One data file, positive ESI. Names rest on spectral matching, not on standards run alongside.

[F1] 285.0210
92.049 / 11% = C6H6N+
108.044 / 16% = C6H6NO+
130.016 / 3% = C4H5ClN3+
156.011 / 100% = C6H6NO2S+
157.014 / 7%
285.021 / 52% = precursor
Assignment: C10H9ClN4O2S, seen as [M+H]+. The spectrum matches Sulfachloropyridazine, Clc1ccc(NS(=O)(=O)c2ccc(N)cc2)nn1 (MSI level 2). The isomer Sulfaclozine (Nc1ccc(S(=O)(=O)Nc2cncc(Cl)n2)cc1) fits about as well. RT 2.8 min.

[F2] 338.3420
83.085 / 5% = C6H11+
95.085 / 3% = C7H11+
97.101 / 4% = C7H13+
100.076 / 3% = C5H10NO+
111.080 / 2% = C7H11O+
111.116 / 4% = C8H15+
114.093 / 3%
121.099 / 3%
128.107 / 3% = C7H14NO+
135.117 / 3% = C10H15+
142.123 / 3% = C8H16NO+
149.133 / 2% = C11H17+
212.200 / 3% = C13H26NO+
240.235 / 3%
303.305 / 4% = C22H39+
321.315 / 16% = C22H41O+
322.321 / 5%
338.342 / 100% = precursor
Assignment: C22H43NO, seen as [M+H]+: FA 22:1 amide. RT 8.3 min.

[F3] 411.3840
109.100 / 100% = C8H13+
110.106 / 5%
127.112 / 7% = C8H15O+
149.134 / 7%
233.152 / 6%
266.168 / 5%
272.132 / 10%
339.304 / 5%
372.816 / 12%
393.359 / 6%
409.259 / 8%
409.839 / 7%
Assignment: Composition C26H51O3+; not identified further. Class: Fatty Acyls. Estimated probability 0.93. RT 8.3 min.
Possible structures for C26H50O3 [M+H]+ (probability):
4-(oxolan-2-yl)butan-2-yl octadecanoate, CCCCCCCCCCCCCCCCCC(=O)OC(C)CCC1CCCO1 0.13
6-(oxiran-2-yl)hexyl octadecanoate, CCCCCCCCCCCCCCCCCC(=O)OCCCCCCC1CO1 0.06
something else 0.81

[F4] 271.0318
92.049 / 11% = C6H6N+ (*c1ccc(N)cc1)
108.044 / 14% = C6H6NO+
116.028 / 3% = C3H6N3S+
156.011 / 100% = C6H6NO2S+ (*S(=O)(=O)c1ccc(N)cc1)
157.014 / 7%
158.007 / 2%
271.031 / 52% = precursor
Assignment: C9H10N4O2S2, seen as [M+H]+. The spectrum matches sulfamethizole, Cc1nnc(NS(=O)(=O)c2ccc(N)cc2)s1 (MSI level 2). RT 2.5 min.

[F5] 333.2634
81.069 / 8% = C6H9+
93.071 / 7%
95.085 / 17% = C7H11+
109.103 / 10%
113.094 / 9%
121.101 / 7% = C9H13+
123.114 / 7%
127.116 / 8%
145.125 / 6%
147.117 / 8% = C11H15+
169.123 / 9%
183.137 / 8% = C11H19O2+
187.135 / 9%
201.147 / 9% = C11H21O3+
279.232 / 100% = C18H31O2+
280.237 / 24%
297.241 / 19% = C18H33O3+
298.246 / 9%
Assignment: Ion C18H37O5+, likely [M+H]+ of C18H36O5; structure open. Estimated probability 0.97. RT 4.7 min.
Possible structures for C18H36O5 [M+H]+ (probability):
10,11,12-trihydroxyoctadecanoic acid, CCCCCCC(O)C(O)C(O)CCCCCCCCC(=O)O 0.09
9,11,12-trihydroxyoctadecanoic acid, CCCCCCC(O)C(O)CC(O)CCCCCCCC(=O)O 0.04
9,10,12-trihydroxyoctadecanoic acid, CCCCCCC(O)CC(O)C(O)CCCCCCCC(=O)O 0.04
Isophloionolic acid, O=C(O)CCCCCCCC(O)C(O)CCCCCCCCO 0.03
something else 0.80

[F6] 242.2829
85.102 / 11% = C6H13+
139.078 / 7%
220.969 / 3%
242.285 / 100% = precursor
Assignment: Composition C16H36N+; not identified further. Estimated probability 0.95. RT 5.5 min.

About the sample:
Organism: Homo sapiens
Acquired on: maXis
Study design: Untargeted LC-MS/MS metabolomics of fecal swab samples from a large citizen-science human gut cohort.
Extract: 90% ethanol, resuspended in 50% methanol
Material: feces
Title: AmericanGut3K dataset
Repository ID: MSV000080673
